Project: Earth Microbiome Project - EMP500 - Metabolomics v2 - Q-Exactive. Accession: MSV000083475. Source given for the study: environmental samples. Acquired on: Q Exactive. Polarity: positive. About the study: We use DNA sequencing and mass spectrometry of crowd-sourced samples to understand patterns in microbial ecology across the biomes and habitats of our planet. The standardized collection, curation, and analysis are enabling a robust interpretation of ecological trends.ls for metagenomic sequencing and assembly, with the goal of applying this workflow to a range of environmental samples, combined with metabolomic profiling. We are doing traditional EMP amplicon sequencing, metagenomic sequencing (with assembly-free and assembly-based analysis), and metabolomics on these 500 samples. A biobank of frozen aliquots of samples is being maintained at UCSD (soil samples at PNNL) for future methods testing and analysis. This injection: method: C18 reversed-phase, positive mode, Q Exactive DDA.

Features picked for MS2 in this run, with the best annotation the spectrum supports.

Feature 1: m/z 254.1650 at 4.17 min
254.1649 | 100 = precursor / 197.0945 | 73 = C12H11N3+• / 237.1385 | 11 = C16H17N2+ (loss of NH3) / 181.0757 | 10 = C12H9N2+ (loss of C4H11N) / 180.0679 | 9 = C12H8N2+• / 225.1384 | 3 = C15H17N2+ (loss of CH3N)
195.0916 | 2 / 169.0759 | 2
Interpretation: The ion is C16H20N3+.

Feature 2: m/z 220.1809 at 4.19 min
164.1181 | 100 = C9H14N3+ (loss of C4H8) / 220.1808 | 71 = precursor / 149.0947 | 22 = C8H11N3+• / 122.0962 | 12 = C8H12N+ (loss of C5H10N2) / 162.1025 | 3
Interpretation: The ion is C13H22N3+.

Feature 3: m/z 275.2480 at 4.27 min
275.2478 | 100 = precursor / 258.2213 | 26 = C18H28N+ (loss of NH3) / 232.2057 | 17 = C16H26N+ (loss of C2H5N) / 121.1010 | 15 = C9H13+ / 119.0853 | 12 = C9H11+ / 105.0698 | 12 = C8H9+
246.2214 | 11 = C17H28N+ (loss of CH3N) / 91.0541 | 10 = C7H7+ / 58.0655 | 10 = C3H8N+ / 81.0699 | 9 = C6H9+ / 95.0854 | 9 = C7H11+ / 67.0545 | 9 = C5H7+
133.1009 | 8 = C10H13+ / 145.1010 | 8 = C11H13+ / 159.1167 | 7 = C12H15+ / 93.0698 | 7 = C7H9+ / 131.0853 | 6 = C10H11+ / 79.0543 | 6 = C6H7+
Interpretation: Ion C18H31N2+, likely [M+H]+ of C18H30N2; structure open.
Chance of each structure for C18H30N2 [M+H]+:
  9% 4,13-diazapentacyclo[9.7.1.12,6.015,19.010,20]icosane, C1CC2CNCC3C4CCCC5CNCC(C(C1)C23)C54
  5% CCC1(CN)C2CC(C3C4C=CC(C4)C32)C1(CC)CN
  86% not listed

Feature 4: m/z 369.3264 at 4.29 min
369.3261 | 100 = precursor / 192.1744 | 38 = C13H22N+ / 178.1588 | 12 = C12H20N+ / 312.2679 | 4 = C22H34N+ (loss of C3H7N) / 204.1745 | 4 = C14H22N+ / 121.1010 | 3 = C9H13+
190.1585 | 3 = C13H20N+ / 326.2842 | 3 = C23H36N+ (loss of C2H5N) / 218.1904 | 3 = C15H24N+ / 324.2686 | 3 = C23H34N+ (loss of C2H7N) / 164.1432 | 2 = C11H18N+ / 206.1901 | 2 = C14H24N+
232.2054 | 2 = C16H26N+ / 338.2840 | 2 = C24H36N+ (loss of CH5N) / 298.2528 | 1 / 135.1164 | 1 / 147.1165 | 1 / 220.2059 | 1
Interpretation: Ion C25H41N2+, likely [M+H]+ of C25H40N2; structure open.
Chance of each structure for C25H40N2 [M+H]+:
  13% Haliclonadiamine, C1=CC2C(CC3CCCCC32)NCCCNC2CC3CCCCC3C2C=C1
  87% not listed

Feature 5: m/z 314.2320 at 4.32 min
85.0284 | 100 = C4H5O2+ / 314.2328 | 35 = precursor / 255.1587 | 20 = C14H23O4+ (loss of C3H9N) / 153.1272 | 9 = C10H17O+ / 157.0493 | 7 / 60.0812 | 6 = C3H10N+
69.0701 | 4 / 171.1376 | 3 / 73.0286 | 3 / 144.1017 | 2
Interpretation: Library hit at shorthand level: CAR 10:1 | C17H32NO4 | [M]+. Belongs to acylcarnitine.

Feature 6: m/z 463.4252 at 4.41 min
174.1487 | 100 = C9H20NO2+ / 84.0808 | 53 = C5H10N+ / 463.4251 | 10 = precursor / 156.1382 | 8 = C9H18NO+ / 290.2840 | 6 = C20H36N+ / 98.0963 | 2
69.0702 | 2
Interpretation: The ion is C29H55N2O2+.

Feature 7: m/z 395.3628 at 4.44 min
174.1487 | 100 = C9H20NO2+ / 84.0808 | 97 = C5H10N+ / 395.3628 | 59 = precursor / 276.2683 | 39 = C19H34N+ / 156.1382 | 9 = C9H18NO+ / 72.0809 | 3
149.1322 | 2
Interpretation: Tentative composition C24H47N2O2+.

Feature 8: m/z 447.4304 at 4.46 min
140.1432 | 100 = C9H18N+ / 72.0810 | 57 = C4H10N+ / 447.4307 | 24 = precursor / 69.0701 | 18 = C5H9+ / 362.3415 | 7 = C24H44NO+ (loss of C5H11N) / 149.1325 | 6 = C11H17+
70.0654 | 6 = C4H8N+ / 109.1011 | 5 = C8H13+ / 81.0699 | 5 = C6H9+ / 95.0854 | 4 = C7H11+ / 308.2939 | 4 / 123.1166 | 4 = C9H15+
138.1275 | 3 = C9H16N+ / 135.1166 | 3 = C10H15+ / 107.0854 | 2 = C8H11+ / 86.0964 | 2 / 93.0697 | 2 = C7H9+
Interpretation: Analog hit: FA 20:2 amide of putrescine | [M+H]+ | delta +68.0626 | +C5H8. Formula C29H54N2O, [M+H]+. The link is tentative.

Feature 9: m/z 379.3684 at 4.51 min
379.3682 | 100 = precursor / 72.0810 | 70 = C4H10N+ / 157.1699 | 25 = C9H21N2+ / 140.1433 | 24 = C9H18N+ / 149.1324 | 21 = C11H17+ / 95.0855 | 16 = C7H11+
109.1011 | 16 = C8H13+ / 81.0700 | 14 = C6H9+ / 69.0702 | 14 = C5H9+ / 123.1167 | 12 = C9H15+ / 135.1167 | 10 = C10H15+ / 308.2947 | 7 = C20H38NO+ (loss of C4H9N)
121.1011 | 6 = C9H13+ / 107.0855 | 6 = C8H11+ / 93.0698 | 6 = C7H9+ / 86.0965 | 6 = C5H12N+ / 362.3412 | 4 = C24H44NO+ (loss of NH3) / 83.0857 | 4 = C6H11+
Interpretation: Ion C24H47N2O+, likely [M+H]+ of C24H46N2O; structure open. Class: Prenol lipids.

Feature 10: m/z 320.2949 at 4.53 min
320.2960 | 100 = precursor / 91.0542 | 35 = C7H7+ / 228.2321 | 17 = C14H30NO+ (loss of C7H8) / 58.0656 | 12 = C3H8N+ / 84.0809 | 9 = C5H10N+ / 60.0560 | 4
212.2369 | 2 = C14H30N+ / 302.2841 | 2 = C21H36N+ (loss of H2O) / 145.1010 | 1 / 70.0654 | 1 / 210.2211 | 1
Interpretation: Ion C21H38NO+, likely [M]+ of C21H38NO; structure open. Class: Benzene and substituted derivatives.
Chance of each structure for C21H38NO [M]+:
  48% benzyl-(12-hydroxydodecyl)-dimethylazanium, C[N+](C)(CCCCCCCCCCCCO)Cc1ccccc1
  12% benzyl-(2-hydroxydodecyl)-dimethylazanium, CCCCCCCCCCC(O)C[N+](C)(C)Cc1ccccc1
  10% benzyl-(11-hydroxydodecyl)-dimethylazanium, CC(O)CCCCCCCCCC[N+](C)(C)Cc1ccccc1
  30% not listed

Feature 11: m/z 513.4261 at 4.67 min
132.1018 | 100 = C6H14NO2+ / 86.0964 | 64 = C5H12N+ / 95.0853 | 15 = C7H11+ / 81.0699 | 13 = C6H9+ / 100.1124 | 13 = C6H14N+ / 146.1177 | 12 = C7H16NO2+
97.1010 | 11 = C7H13+ / 83.0854 | 11 = C6H11+ / 134.0964 | 9 = C9H12N+ / 135.1169 | 8 = C10H15+ / 137.1327 | 7 = C10H17+ / 163.1491 | 7
121.1016 | 7 = C9H13+ / 494.6820 | 6 / 334.9893 | 5 / 163.9579 | 5 / 69.0702 | 5 = C5H9+
Interpretation: The ion is C29H57N2O5+. Class: Carboxylic acids and derivatives.

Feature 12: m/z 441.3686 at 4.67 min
132.1017 | 100 = C6H14NO2+ / 86.0964 | 79 = C5H12N+ / 109.1011 | 17 = C8H13+ / 83.0856 | 13 = C6H11+ / 123.1166 | 9 = C9H15+ / 95.0855 | 6 = C7H11+
67.0545 | 6 = C5H7+ / 81.0699 | 5 = C6H9+ / 441.3683 | 5 = precursor / 310.2744 | 3 / 69.0701 | 3 / 55.0547 | 2
Interpretation: Ion C25H49N2O4+, likely [M+H]+ of C25H48N2O4; structure open. Class: Carboxylic acids and derivatives.

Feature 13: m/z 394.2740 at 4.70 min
394.2736 | 100 = precursor / 95.0854 | 7 = C7H11+ / 131.0858 | 5 = C10H11+ / 67.0545 | 4 = C5H7+ / 392.2571 | 4 / 145.1013 | 4 = C11H13+
93.0699 | 3 = C7H9+ / 117.0695 | 3 = C9H9+ / 338.2101 | 3 = C22H28NO2+ (loss of C4H8) / 81.0699 | 3 = C6H9+ / 129.0697 | 3 = C10H9+ / 143.0851 | 3 = C11H11+
155.0857 | 3 = C12H11+ / 70.0654 | 3 = C4H8N+ / 181.1009 | 3 = C14H13+ / 91.0541 | 3 = C7H7+ / 171.1162 | 2 = C13H15+ / 157.1010 | 2 = C12H13+
Interpretation: The ion is C26H36NO2+.

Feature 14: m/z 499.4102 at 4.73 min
132.1018 | 100 = C6H14NO2+ / 118.0861 | 81 = C5H12NO2+ / 72.0810 | 72 = C4H10N+ / 86.0965 | 70 = C5H12N+ / 95.0855 | 35 = C7H11+ / 81.0700 | 29 = C6H9+
135.1167 | 29 = C10H15+ / 97.1012 | 26 = C7H13+ / 83.0856 | 20 = C6H11+ / 69.0702 | 17 = C5H9+ / 55.0547 | 13 = C4H7+ / 109.1011 | 11 = C8H13+
57.0703 | 11 = C4H9+ / 137.1323 | 11 = C10H17+ / 107.0855 | 10 = C8H11+ / 149.1324 | 10 = C11H17+ / 93.0698 | 8 = C7H9+ / 67.0545 | 7 = C5H7+
Interpretation: The ion is C28H55N2O5+. Class: Carboxylic acids and derivatives.

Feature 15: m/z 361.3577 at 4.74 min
72.0810 | 100 = C4H10N+ / 361.3576 | 68 = precursor / 140.1432 | 53 = C9H18N+ / 95.0854 | 20 = C7H11+ / 109.1011 | 20 = C8H13+ / 81.0700 | 19 = C6H9+
149.1324 | 18 = C11H17+ / 69.0702 | 17 = C5H9+ / 276.2684 | 16 = C19H34N+ (loss of C5H11N) / 135.1167 | 11 = C10H15+ / 123.1167 | 11 = C9H15+ / 157.1697 | 10 = C9H21N2+
107.0853 | 7 = C8H11+ / 121.1009 | 7 = C9H13+ / 93.0698 | 7 = C7H9+ / 70.0654 | 6 = C4H8N+ / 67.0546 | 5 = C5H7+ / 84.0809 | 5 = C5H10N+
Interpretation: Ion C24H45N2+, likely [M+H]+ of C24H44N2; structure open.

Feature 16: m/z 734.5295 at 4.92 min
130.0862 | 100 = C6H12NO2+ / 84.0809 | 53 = C5H10N+ / 95.0854 | 18 = C7H11+ / 128.0701 | 14 = C6H10NO2+ / 476.3748 | 11 / 81.0700 | 11 = C6H9+
123.1168 | 10 = C9H15+ / 109.1010 | 9 = C8H13+ / 347.2931 | 6 / 121.1011 | 5 = C9H13+ / 135.1170 | 4 = C10H15+ / 217.1947 | 4
137.1321 | 3 / 144.1013 | 3 / 292.9540 | 3 / 149.1333 | 3 / 107.0851 | 3 / 55.0547 | 3
Interpretation: The ion is C41H72N3O8+. Class: Carboxylic acids and derivatives.

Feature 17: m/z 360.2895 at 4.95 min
84.0809 | 100 = C5H10N+ / 342.3157 | 24 / 360.2901 | 18 = precursor / 60.0561 | 3
Interpretation: The ion is C23H38NO2+.
Chance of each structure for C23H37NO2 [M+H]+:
  19% CC12CC3OC3CC1CCC1C2CCC2(C)C(O)C(N3CCCC3)CC12
  3% CC12CCC3C(CCC4CC(O)C(N5CCCC5)CC43C)C1CCC2=O
  3% CC12CCC(O)CC1=CCC1C2CCC2(C)C1CC(O)C2N1CCCC1
  75% not listed

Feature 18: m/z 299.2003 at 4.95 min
299.2000 | 100 = precursor / 129.0697 | 24 = C10H9+ / 143.0854 | 22 = C11H11+ / 171.1167 | 20 = C13H15+ / 281.1893 | 18 = C20H25O+ (loss of H2O) / 157.1011 | 18 = C12H13+
131.0856 | 16 = C10H11+ / 169.1011 | 16 = C13H13+ / 185.1320 | 15 = C14H17+ / 117.0698 | 15 = C9H9+ / 183.1169 | 14 = C14H15+ / 95.0855 | 13 = C7H11+
239.1796 | 13 = C18H23+ (loss of C2H4O2) / 197.1326 | 13 = C15H17+ / 145.1010 | 12 = C11H13+ / 263.1791 | 12 = C20H23+ (loss of 2 H2O) / 133.1008 | 12 = C10H13+ / 105.0699 | 11 = C8H9+
Interpretation: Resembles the [M+H-H2O]+ spectrum of FA 20:5;O (m/z 301.2162); the precursor differs by -H2. That gives C20H27O2+. The link is tentative.

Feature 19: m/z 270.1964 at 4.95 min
270.1963 | 100 = precursor / 253.1697 | 30 = C17H21N2+ (loss of NH3) / 200.1180 | 12 = C12H14N3+ (loss of C5H10) / 158.0963 | 4 = C11H12N+ / 197.1069 | 3 = C13H13N2+ (loss of C4H11N) / 226.1589 | 3 = C16H20N+ (loss of CH4N2)
183.0915 | 3 = C12H11N2+ (loss of C5H13N) / 228.1743 | 2 = C16H22N+ (loss of CH2N2) / 100.1119 | 1 = C6H14N+ / 144.0811 | 1 = C10H10N+ / 236.1432 | 1 / 146.1177 | 1
170.0964 | 1 / 184.1123 | 1
Interpretation: Ion C17H24N3+, likely [M+H]+ of C17H23N3; structure open.

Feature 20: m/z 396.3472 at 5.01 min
146.1174 | 100 = C7H16NO2+ / 100.1120 | 83 = C6H14N+ / 95.0855 | 12 = C7H11+ / 81.0699 | 11 = C6H9+ / 135.1167 | 10 = C10H15+ / 69.0701 | 6 = C5H9+
107.0854 | 4 = C8H11+ / 97.1011 | 4 = C7H13+ / 93.0698 | 3 = C7H9+ / 83.0857 | 3 = C6H11+ / 67.0545 | 3 = C5H7+ / 137.1323 | 3 = C10H17+
109.1011 | 3 = C8H13+ / 55.0548 | 2 = C4H7+ / 79.0544 | 2 = C6H7+ / 149.1326 | 2 = C11H17+
Interpretation: Level 3: related to FA 17:1 amide of leucine, with +CH2 (+14.0157 Da). Likely C24H45NO3, observed as [M+H]+. Probably one more CH2 (methylated form or homolog); the site is not known.

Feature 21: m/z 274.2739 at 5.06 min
274.2737 | 100 = precursor / 60.0560 | 11 / 88.0757 | 8 / 106.0862 | 6 / 256.2632 | 5 = C16H34NO+ (loss of H2O) / 70.0654 | 4
131.0854 | 4 / 102.0913 | 3 / 215.1792 | 3 / 57.0703 | 2 = C4H9+ / 145.1011 | 2 / 159.1171 | 2
232.2053 | 2 / 67.0546 | 2 = C5H7+ / 71.0857 | 1 = C5H11+ / 117.0700 | 1 / 81.0701 | 1 = C6H9+ / 105.0702 | 1
Interpretation: The ion is C16H36NO2+. Class: Fatty Acyls.

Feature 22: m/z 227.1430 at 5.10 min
227.1428 | 100 = precursor / 171.1167 | 66 = C13H15+ (loss of C3H4O) / 209.1324 | 56 = C16H17+ (loss of H2O) / 199.1478 | 55 = C15H19+ (loss of CO) / 199.1116 | 30 = C14H15O+ (loss of C2H4) / 157.1011 | 30 = C12H13+ (loss of C4H6O)
156.0933 | 24 = C12H12+• / 194.1087 | 21 = C15H14+• / 184.1244 | 18 = C14H16+• / 185.1322 | 16 = C14H17+ (loss of C2H2O) / 185.0961 | 13 = C13H13O+ (loss of C3H6) / 212.1195 | 12 = C15H16O+•
170.1089 | 12 = C13H14+• / 143.0857 | 11 = C11H11+ (loss of C5H8O) / 179.0853 | 11 = C14H11+ (loss of C2H8O) / 119.0854 | 9 = C9H11+ / 90.9767 | 9 / 79.0545 | 8 = C6H7+
Interpretation: The ion is C16H19O+.

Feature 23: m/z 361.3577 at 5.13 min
361.3576 | 100 = precursor / 72.0810 | 60 = C4H10N+ / 290.2841 | 29 = C20H36N+ (loss of C4H9N) / 84.0808 | 21 = C5H10N+ / 69.0702 | 18 = C5H9+ / 98.0964 | 17 = C6H12N+
149.1323 | 4 = C11H17+ / 109.1011 | 4 = C8H13+ / 70.0654 | 4 = C4H8N+ / 140.1432 | 3 = C9H18N+ / 95.0854 | 3 = C7H11+ / 205.1946 | 3 = C15H25+
293.2947 | 3 = C19H37N2+ (loss of C5H8) / 135.1168 | 3 = C10H15+ / 121.1010 | 2 / 123.1168 | 2 / 81.0700 | 2 / 276.2683 | 2
Interpretation: Ion C24H45N2+, likely [M+H]+ of C24H44N2; structure open.

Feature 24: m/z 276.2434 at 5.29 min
276.2435 | 100 = precursor / 60.0560 | 36 / 217.1949 | 12 = C16H25+ (loss of CH5N3) / 133.1010 | 5 = C10H13+ / 70.0653 | 5 = C4H8N+ / 234.2215 | 5 = C16H28N+ (loss of CH2N2)
84.0808 | 4 = C5H10N+ / 105.0697 | 3 = C8H9+ / 84.0556 | 2 = C3H6N3+ / 147.1167 | 2 = C11H15+ / 124.0869 | 2 = C6H10N3+ / 119.0855 | 2 = C9H11+
81.0700 | 2 = C6H9+ / 95.0854 | 1 = C7H11+ / 91.0542 | 1 / 137.1321 | 1 / 138.1022 | 1 / 109.1011 | 1
Interpretation: Ion C17H30N3+, likely [M+H]+ of C17H29N3; structure open.
Chance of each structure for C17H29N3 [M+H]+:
  35% CCCCCC=C1C(C)CC2CCC3NC(N)=NC1C23
  9% CCCCC1C2=C3C(CCC3NC(N)=N2)CC1CCC
  56% not listed

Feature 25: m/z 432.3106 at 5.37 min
396.2893 | 100 = C26H38NO2+ (loss of 2 H2O) / 119.0854 | 79 = C9H11+ / 147.1167 | 26 = C11H15+ / 189.1273 | 19 = C13H17O+ / 95.0854 | 19 = C7H11+ / 432.3108 | 18 = precursor
414.3000 | 17 = C26H40NO3+ (loss of H2O) / 91.0542 | 17 = C7H7+ / 67.0545 | 15 = C5H7+ / 93.0698 | 14 = C7H9+ / 96.0807 | 11 = C6H10N+ / 136.1120 | 10 = C9H14N+
137.0959 | 9 = C9H13O+ / 244.1694 | 9 = C16H22NO+ / 107.0855 | 8 = C8H11+ / 227.1432 | 8 = C16H19O+ / 109.1008 | 7 = C8H13+ / 105.0699 | 7 = C8H9+
Interpretation: The ion is C26H42NO4+.

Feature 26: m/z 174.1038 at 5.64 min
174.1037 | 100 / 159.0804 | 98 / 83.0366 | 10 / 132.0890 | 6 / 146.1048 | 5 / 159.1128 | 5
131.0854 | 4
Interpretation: No annotation.

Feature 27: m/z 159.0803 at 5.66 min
159.0806 | 100 = precursor / 131.0854 | 99 = C10H11+ (loss of CO) / 144.0933 | 82 / 117.0698 | 54 = C9H9+ (loss of C2H2O) / 105.0699 | 28 = C8H9+ (loss of C3H2O) / 119.0855 | 23
91.0542 | 20 = C7H7+ (loss of C4H4O) / 129.0698 | 16 = C10H9+ (loss of CH2O) / 117.9593 | 14 / 157.1010 | 10 / 130.0777 | 9 / 90.9766 | 8
100.0757 | 6 / 144.0568 | 6 / 115.0541 | 5 = C9H7+ (loss of C2H4O) / 76.9331 | 5 / 67.0545 | 4 = C5H7+ (loss of C6H4O) / 141.0698 | 4
Interpretation: The ion is C11H11O+.

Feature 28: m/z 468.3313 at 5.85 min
130.0861 | 100 = C6H12NO2+ / 84.0808 | 49 = C5H10N+ / 468.3310 | 35 = precursor / 95.0856 | 5 = C7H11+ / 81.0699 | 4 = C6H9+ / 109.1011 | 4
70.0654 | 2 / 69.0701 | 2
Interpretation: Tentative composition C26H46NO6+.

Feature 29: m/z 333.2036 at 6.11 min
333.2036 | 100 = precursor / 93.0697 | 10 = C7H9+ / 149.1322 | 8 = C11H17+ / 301.2159 | 8 / 145.1010 | 7 = C11H13+ / 81.0700 | 7 = C6H9+
105.0699 | 7 = C8H9+ / 107.0855 | 6 = C8H11+ / 95.0854 | 6 = C7H11+ / 119.0856 | 6 = C9H11+ / 133.1007 | 5 = C10H13+ / 131.0851 | 5 = C10H11+
143.0855 | 5 = C11H11+ / 315.2321 | 5 / 129.0698 | 5 = C10H9+ / 99.0803 | 5 = C6H11O+ / 67.0546 | 4 = C5H7+ / 109.1012 | 4 = C8H13+
Interpretation: The ion is C18H30NaO4+. Another ion of the same compound would help confirm this.
